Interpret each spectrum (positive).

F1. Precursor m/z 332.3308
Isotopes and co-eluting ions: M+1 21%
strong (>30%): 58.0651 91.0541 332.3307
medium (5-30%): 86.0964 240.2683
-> The ion is C23H42N+. Class: Benzene and substituted derivatives. Observed at 8.0 min. Energy setting: 50.
Peak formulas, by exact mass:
- 332.3307 precursor
- 240.2683 C16H34N+ loss of C7H8
- 91.0541 C7H7+
- 86.0964 C5H12N+
- 58.0651 C3H8N+

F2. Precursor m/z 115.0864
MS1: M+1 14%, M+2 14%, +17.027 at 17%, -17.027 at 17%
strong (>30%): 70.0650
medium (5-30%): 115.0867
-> The ion is C5H11N2O+. Class: Carboxylic acids and derivatives. Observed at 8.0 min. Energy setting: 50.
Peak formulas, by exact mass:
- 115.0867 precursor
- 70.0650 C4H8N+ loss of CH3NO

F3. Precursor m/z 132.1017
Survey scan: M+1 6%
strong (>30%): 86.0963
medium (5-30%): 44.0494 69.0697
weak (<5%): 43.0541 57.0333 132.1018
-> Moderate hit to Leucine, CC(C)CC(N)C(=O)O; C6H13NO2 as [M+H]+. The formula is firmer than the structure. Alternative with the same formula: Norleucine (CCCCC(N)C(=O)O). Class: Carboxylic acids and derivatives. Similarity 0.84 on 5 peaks. Observed at 8.0 min. Energy setting: 50.
Peak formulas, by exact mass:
- 132.1018 precursor
- 86.0963 C5H12N+ loss of CH2O2
- 69.0697 C5H9+ loss of CH5NO2
- 44.0494 C2H6N+ loss of C4H8O2
- 43.0541 C3H7+ loss of C3H7NO2

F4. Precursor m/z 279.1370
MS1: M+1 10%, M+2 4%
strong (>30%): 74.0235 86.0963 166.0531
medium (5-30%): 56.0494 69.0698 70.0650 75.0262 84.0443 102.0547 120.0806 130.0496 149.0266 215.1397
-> Likely formula C11H22N2O4S ([M+H]+, ion C11H23N2O4S+). Class: Carboxylic acids and derivatives. Observed at 8.0 min. Energy setting: 50.
Peak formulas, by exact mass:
- 215.1397 C10H19N2O3+ loss of CH4OS
- 166.0531 C5H12NO3S+
- 149.0266 C5H9O3S+
- 130.0496 C5H8NO3+
- 120.0806 C8H10N+
- 102.0547 C4H8NO2+
- 86.0963 C5H12N+
- 84.0443 C4H6NO+
- 74.0235 C2H4NO2+
- 70.0650 C4H8N+
- 69.0698 C5H9+
- 56.0494 C3H6N+
Chance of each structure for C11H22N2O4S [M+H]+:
- Ile-Met(O), CCC(C)C(N)C(=O)NC(CC[S+](C)[O-])C(=O)O (32%)
- CC(C)CC(N)C(=O)NC(CCS(C)=O)C(=O)O (9%)
- something else (59%)

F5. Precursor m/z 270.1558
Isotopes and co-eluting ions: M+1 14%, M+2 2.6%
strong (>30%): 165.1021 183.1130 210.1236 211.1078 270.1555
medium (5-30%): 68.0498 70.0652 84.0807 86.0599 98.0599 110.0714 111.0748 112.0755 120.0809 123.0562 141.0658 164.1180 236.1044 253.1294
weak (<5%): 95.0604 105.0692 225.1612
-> Likely formula C11H19N5O3 ([M+H]+, ion C11H20N5O3+). Observed at 8.0 min. Energy setting: 50.
Peak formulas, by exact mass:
- 270.1555 precursor
- 253.1294 C11H17N4O3+ loss of NH3
- 211.1078 C10H15N2O3+ loss of CH5N3
- 210.1236 C10H16N3O2+ loss of CH4N2O
- 183.1130 C9H15N2O2+ loss of C2H5N3O
- 165.1021 C9H13N2O+
- 164.1180 C9H14N3+
- 141.0658 C6H9N2O2+
- 120.0809 C8H10N+
- 112.0755 C6H10NO+
- 110.0714 C5H8N3+
- 98.0599 C5H8NO+
- 86.0599 C4H8NO+
- 84.0807 C5H10N+
- 70.0652 C4H8N+
- 68.0498 C4H6N+
Chance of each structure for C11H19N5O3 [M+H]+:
- N=C(N)NCCCC1NC(=O)C2CC(O)CN2C1=O (in silico) (20%)
- something else (80%)

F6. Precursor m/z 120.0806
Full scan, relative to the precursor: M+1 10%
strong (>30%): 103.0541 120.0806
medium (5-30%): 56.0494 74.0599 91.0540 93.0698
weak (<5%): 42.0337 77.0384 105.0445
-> The ion is C8H10N+. Possibly formed in the source. Observed at 8.0 min. Energy setting: 50.
Peak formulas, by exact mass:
- 120.0806 precursor
- 103.0541 C8H7+ loss of NH3
- 93.0698 C7H9+ loss of HCN
- 91.0540 C7H7+ loss of CH3N
- 77.0384 C6H5+ loss of C2H5N
- 56.0494 C3H6N+ loss of C5H4

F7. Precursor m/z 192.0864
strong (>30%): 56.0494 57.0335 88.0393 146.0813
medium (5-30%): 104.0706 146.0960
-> Likely formula C7H13NO5 ([M+H]+, ion C7H14NO5+). Observed at 8.0 min. Energy setting: 50.
Peak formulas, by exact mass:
- 146.0813 C6H12NO3+ loss of CH2O2
- 104.0706 C4H10NO2+ loss of C3H4O3
- 88.0393 C3H6NO2+
- 57.0335 C3H5O+
- 56.0494 C3H6N+
Chance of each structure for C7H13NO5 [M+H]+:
- CC1(C(=O)O)NC(CO)(CO)CO1 (34%)
- something else (66%)

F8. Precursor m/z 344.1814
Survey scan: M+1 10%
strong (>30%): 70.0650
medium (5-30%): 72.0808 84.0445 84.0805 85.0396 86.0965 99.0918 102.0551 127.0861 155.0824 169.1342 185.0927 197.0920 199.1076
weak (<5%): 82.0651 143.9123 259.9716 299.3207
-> Ion formula probably C15H26N3O6+. Observed at 8.0 min. Energy setting: 50.
Peak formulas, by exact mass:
- 199.1076 C9H15N2O3+
- 197.0920 C9H13N2O3+
- 185.0927 C8H13N2O3+
- 169.1342 C9H17N2O+
- 127.0861 C6H11N2O+
- 102.0551 C4H8NO2+
- 99.0918 C5H11N2+
- 86.0965 C5H12N+
- 85.0396 C3H5N2O+
- 84.0805 C5H10N+
- 84.0445 C4H6NO+
- 82.0651 C5H8N+
- 72.0808 C4H10N+
- 70.0650 C4H8N+

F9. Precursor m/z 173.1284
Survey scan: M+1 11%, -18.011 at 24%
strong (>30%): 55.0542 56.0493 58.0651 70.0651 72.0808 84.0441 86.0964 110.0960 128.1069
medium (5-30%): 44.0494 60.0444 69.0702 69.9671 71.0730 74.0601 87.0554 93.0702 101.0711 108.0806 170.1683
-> The ion is C8H17N2O2+. Observed at 8.0 min. Energy setting: 50.
Peak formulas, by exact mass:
- 128.1069 C7H14NO+ loss of CH3NO
- 110.0960 C7H12N+ loss of CH5NO2
- 108.0806 C7H10N+ loss of CH7NO2
- 101.0711 C4H9N2O+ loss of C4H8O
- 93.0702 C7H9+ loss of CH8N2O2
- 87.0554 C3H7N2O+ loss of C5H10O
- 86.0964 C5H12N+ loss of C3H5NO2
- 84.0441 C4H6NO+ loss of C4H11NO
- 74.0601 C3H8NO+ loss of C5H9NO
- 72.0808 C4H10N+
- 70.0651 C4H8N+
- 69.0702 C5H9+
- 60.0444 C2H6NO+
- 58.0651 C3H8N+
- 56.0493 C3H6N+
- 55.0542 C4H7+
- 44.0494 C2H6N+

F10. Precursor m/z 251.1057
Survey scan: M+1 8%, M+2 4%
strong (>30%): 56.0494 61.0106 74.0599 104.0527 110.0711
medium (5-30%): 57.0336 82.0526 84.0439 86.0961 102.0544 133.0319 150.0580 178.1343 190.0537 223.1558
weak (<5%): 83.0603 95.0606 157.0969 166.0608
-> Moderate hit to Thr-Met, CSCCC(NC(=O)C(N)C(C)O)C(=O)O; C9H18N2O4S as [M+H]+. The formula is firmer than the structure. (Organic acids and derivatives > Carboxylic acids and derivatives). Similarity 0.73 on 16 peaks. Observed at 8.0 min. Energy setting: 50.
Peak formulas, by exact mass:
- 190.0537 C7H12NO3S+ loss of C2H7NO
- 157.0969 C7H13N2O2+ loss of C2H6O2S
- 150.0580 C5H12NO2S+
- 133.0319 C5H9O2S+
- 104.0527 C4H10NS+
- 102.0544 C4H8NO2+
- 86.0961 C5H12N+
- 84.0439 C4H6NO+
- 74.0599 C3H8NO+
- 61.0106 C2H5S+
- 57.0336 C3H5O+
- 56.0494 C3H6N+

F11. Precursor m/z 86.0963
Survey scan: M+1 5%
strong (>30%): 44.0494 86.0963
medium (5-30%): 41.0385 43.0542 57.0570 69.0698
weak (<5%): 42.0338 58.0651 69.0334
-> The ion is C5H12N+. Possibly formed in the source. Observed at 8.0 min. Energy setting: 50.
Peak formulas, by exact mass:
- 86.0963 precursor
- 69.0698 C5H9+ loss of NH3
- 44.0494 C2H6N+ loss of C3H6
- 43.0542 C3H7+ loss of C2H5N
- 42.0338 C2H4N+ loss of C3H8
- 41.0385 C3H5+ loss of C2H7N

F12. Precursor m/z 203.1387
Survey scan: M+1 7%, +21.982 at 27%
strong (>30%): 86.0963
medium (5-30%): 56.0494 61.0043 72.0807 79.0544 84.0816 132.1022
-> Likely formula C9H18N2O3 ([M+H]+, ion C9H19N2O3+). Class: Carboxylic acids and derivatives. Observed at 8.0 min. Energy setting: 50.
Peak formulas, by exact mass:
- 132.1022 C6H14NO2+ loss of C3H5NO
- 86.0963 C5H12N+
- 84.0816 C5H10N+
- 79.0544 C6H7+
- 72.0807 C4H10N+
- 56.0494 C3H6N+
Chance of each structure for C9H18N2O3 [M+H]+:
- Ala-Leu, CC(C)CC(NC(=O)C(C)N)C(=O)O (26%)
- Ala-Ile, CCC(C)C(NC(=O)C(C)N)C(=O)O (10%)
- something else (64%)

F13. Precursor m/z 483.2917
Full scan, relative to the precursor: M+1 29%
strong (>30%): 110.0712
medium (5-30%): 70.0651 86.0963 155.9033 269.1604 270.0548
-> Likely formula C22H38N6O6 ([M+H]+, ion C22H39N6O6+). Class: Polypeptides. Observed at 8.0 min. Energy setting: 50.
Peak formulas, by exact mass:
- 269.1604 C12H21N4O3+
- 110.0712 C5H8N3+
- 86.0963 C5H12N+
- 70.0651 C4H8N+

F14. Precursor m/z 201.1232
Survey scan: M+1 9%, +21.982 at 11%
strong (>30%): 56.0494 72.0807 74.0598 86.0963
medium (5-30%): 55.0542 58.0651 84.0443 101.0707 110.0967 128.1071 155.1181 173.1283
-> The ion is C9H17N2O3+. Observed at 8.0 min. Energy setting: 50.
Peak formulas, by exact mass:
- 173.1283 C8H17N2O2+ loss of CO
- 155.1181 C8H15N2O+ loss of CH2O2
- 128.1071 C7H14NO+ loss of C2H3NO2
- 110.0967 C7H12N+ loss of C2H5NO3
- 101.0707 C4H9N2O+
- 86.0963 C5H12N+
- 84.0443 C4H6NO+
- 74.0598 C3H8NO+
- 72.0807 C4H10N+
- 58.0651 C3H8N+
- 56.0494 C3H6N+
- 55.0542 C4H7+

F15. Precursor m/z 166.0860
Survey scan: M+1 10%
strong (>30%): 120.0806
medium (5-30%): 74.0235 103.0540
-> [M+H]+, C9H11NO2, c1ccc(CC(N)C(=O)O)cc1, Phenylalanine [level 2]. Observed at 8.0 min. Energy setting: 50.
Peak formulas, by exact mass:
- 120.0806 C8H10N+ loss of CH2O2
- 103.0540 C8H7+ loss of CH5NO2

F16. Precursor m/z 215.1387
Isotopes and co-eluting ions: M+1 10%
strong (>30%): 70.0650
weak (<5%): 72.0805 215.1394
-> The ion is C10H19N2O3+. Class: Carboxylic acids and derivatives. Observed at 8.0 min. Energy setting: 50.
Peak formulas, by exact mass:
- 215.1394 precursor
- 70.0650 C4H8N+

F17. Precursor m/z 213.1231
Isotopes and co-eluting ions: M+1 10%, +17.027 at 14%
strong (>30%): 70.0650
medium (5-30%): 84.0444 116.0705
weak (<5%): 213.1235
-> The ion is C10H17N2O3+. Class: Carboxylic acids and derivatives. Possibly formed in the source. Observed at 8.0 min. Energy setting: 50.
Peak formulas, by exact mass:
- 213.1235 precursor
- 116.0705 C5H10NO2+ loss of C5H7NO
- 84.0444 C4H6NO+
- 70.0650 C4H8N+

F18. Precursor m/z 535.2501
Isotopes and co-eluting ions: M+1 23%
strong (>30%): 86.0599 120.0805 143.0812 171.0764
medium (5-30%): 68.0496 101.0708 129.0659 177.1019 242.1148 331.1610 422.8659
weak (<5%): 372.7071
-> Likely formula C24H34N6O8 ([M+H]+, ion C24H35N6O8+). Observed at 8.0 min. Energy setting: 50.
Peak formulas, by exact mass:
- 331.1610 C13H23N4O6+
- 242.1148 C12H18O5+•
- 177.1019 C10H13N2O+
- 171.0764 C7H11N2O3+
- 143.0812 C6H11N2O2+
- 129.0659 C5H9N2O2+
- 120.0805 C8H10N+
- 101.0708 C4H9N2O+
- 86.0599 C4H8NO+
- 68.0496 C4H6N+
Chance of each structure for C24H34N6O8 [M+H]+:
- CC(NC(=O)C(C)NC(=O)CNC(=O)C1CC(O)CN1C(=O)C(Cc1ccccc1)NC(=O)CN)C(=O)O (in silico) (14%)
- something else (86%)

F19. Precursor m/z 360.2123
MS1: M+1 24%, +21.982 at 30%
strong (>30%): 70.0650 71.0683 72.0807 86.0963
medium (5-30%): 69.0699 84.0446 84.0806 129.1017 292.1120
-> Likely formula C16H29N3O6 ([M+H]+, ion C16H30N3O6+). Observed at 8.0 min. Energy setting: 50.
Peak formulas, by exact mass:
- 129.1017 C6H13N2O+
- 86.0963 C5H12N+
- 84.0806 C5H10N+
- 84.0446 C4H6NO+
- 72.0807 C4H10N+
- 70.0650 C4H8N+
- 69.0699 C5H9+

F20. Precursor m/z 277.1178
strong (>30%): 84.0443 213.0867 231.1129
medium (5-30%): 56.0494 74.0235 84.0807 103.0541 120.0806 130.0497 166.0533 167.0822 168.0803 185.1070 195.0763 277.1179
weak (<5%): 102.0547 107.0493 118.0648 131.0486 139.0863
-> The ion is C14H17N2O4+. Class: Carboxylic acids and derivatives. Observed at 8.0 min. Energy setting: 50.
Peak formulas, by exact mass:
- 277.1179 precursor
- 231.1129 C13H15N2O2+ loss of CH2O2
- 213.0867 C9H13N2O4+ loss of C5H4
- 195.0763 C9H11N2O3+ loss of C5H6O
- 185.1070 C12H13N2+ loss of C2H4O4
- 168.0803 C12H10N+
- 167.0822 C8H11N2O2+
- 130.0497 C5H8NO3+
- 120.0806 C8H10N+
- 118.0648 C8H8N+
- 107.0493 C7H7O+
- 103.0541 C8H7+
- 102.0547 C4H8NO2+
- 84.0807 C5H10N+
- 84.0443 C4H6NO+
- 74.0235 C2H4NO2+
- 56.0494 C3H6N+

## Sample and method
Species: Escherichia coli
Instrument: Thermo Orbitrap Exploris 240
Treatment: untreated growth control
Strain: clinical isolate
Time: 0 h
Material: culture supernatant
Data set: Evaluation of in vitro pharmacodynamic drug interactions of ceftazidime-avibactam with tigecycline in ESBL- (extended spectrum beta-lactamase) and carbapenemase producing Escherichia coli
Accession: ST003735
